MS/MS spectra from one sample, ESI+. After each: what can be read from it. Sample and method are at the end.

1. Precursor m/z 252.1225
140.902: 7, 146.944: 6, 196.060: 59 = C9H10NO4+, 224.091: 74 = C11H14NO4+, 225.093: 8, 252.123: 100 = C13H18NO4+ precursor
Which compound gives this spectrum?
Ion C13H18NO4+, likely [M+H]+ of C13H17NO4; structure open. RT = 5.7 min.
Structure candidates for C13H17NO4 [M+H]+, most likely first: CCOC(=O)c1cc(C(=O)OCC)c(C)nc1C: 57%; not listed: 43%

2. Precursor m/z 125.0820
83.060: 4 = C4H7N2+, 84.044: 5, 84.056: 10 = C3H6N3+, 107.060: 2, 125.082: 100 = C5H9N4+ precursor
Identity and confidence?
The ion is C5H9N4+. Likely class: Diazines. RT = 5.8 min

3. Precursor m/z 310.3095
55.055: 5 = C4H7+, 57.070: 11 = C4H9+, 57.933: 4, 60.045: 24 = C2H6NO+, 65.026: 4, 69.070: 25 = C5H9+, 71.086: 20 = C5H11+, 80.948: 5, 83.086: 31 = C6H11+, 85.101: 7 = C6H13+, 97.101: 21 = C7H13+, 111.116: 16 = C8H15+, 141.959: 6, 159.969: 10, 268.299: 55 = C18H38N+, 300.334: 5, 310.309: 100 = C20H40NO+ precursor
Identity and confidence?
The ion is C20H40NO+. RT = 5.9 min.
Structure candidates for C20H39NO [M+H]+, most likely first: N-[(Z)-octadec-9-enyl]acetamide, CCCCCCCCC=CCCCCCCCCNC(C)=O: 30%; not listed: 70%

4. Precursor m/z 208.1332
58.066: 8 = C3H8N+, 60.081: 11 = C3H10N+, 84.960: 87, 102.970: 9, 107.049: 11 = C7H7O+, 120.981: 5, 125.986: 8, 143.997: 28, 149.060: 100 = C9H9O2+, 208.133: 69 = C12H18NO2+ precursor
Best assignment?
The ion is C12H18NO2+. RT = 9.8 min.
Structure candidates for C12H17NO2 [M]+, most likely first: Phenylalanine betaine, C[N+](C)(C)C(Cc1ccccc1)C(=O)[O-]: 12%; not listed: 88%

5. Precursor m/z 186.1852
71.086: 7 = C5H11+, 88.022: 16, 104.067: 4, 109.150: 4, 116.107: 50 = C6H14NO+, 119.955: 4, 120.965: 7, 121.967: 6, 122.965: 26, 154.954: 4, 186.185: 100 = C11H24NO+ precursor
Which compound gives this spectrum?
Ion C11H24NO+, likely [M+H]+ of C11H23NO; structure open. RT = 10.5 min.
Structure candidates for C11H23NO [M+H]+, most likely first: CCC(C)CNC(=O)C(C)C(C)C (in silico): 10%; N-[(2S)-2-methylbutyl]hexanamide, CCCCCC(=O)NCC(C)CC: 6%; 3-methyl-N-(2-methylbutyl)pentanamide, CCC(C)CNC(=O)CC(C)CC: 6%; N-pentylhexanamide, CCCCCNC(=O)CCCCC: 4%; not listed: 74%

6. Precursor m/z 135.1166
93.070: 48 = C7H9+, 94.065: 18, 96.021: 9, 107.085: 100 = C8H11+, 108.055: 12, 108.081: 9, 110.060: 41, 115.092: 9, 119.086: 10 = C9H11+, 126.962: 10, 135.117: 72 = C10H15+ precursor
What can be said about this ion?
The ion is C10H15+. RT = 13.7 min

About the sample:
Instrument: Q Exactive
Method: C18 positive mode Q Exactive
Run type: blank
Data set: ONR Primary - Human-Plasma
Keywords: GNPS, metabolomics, sleep, humans
Repository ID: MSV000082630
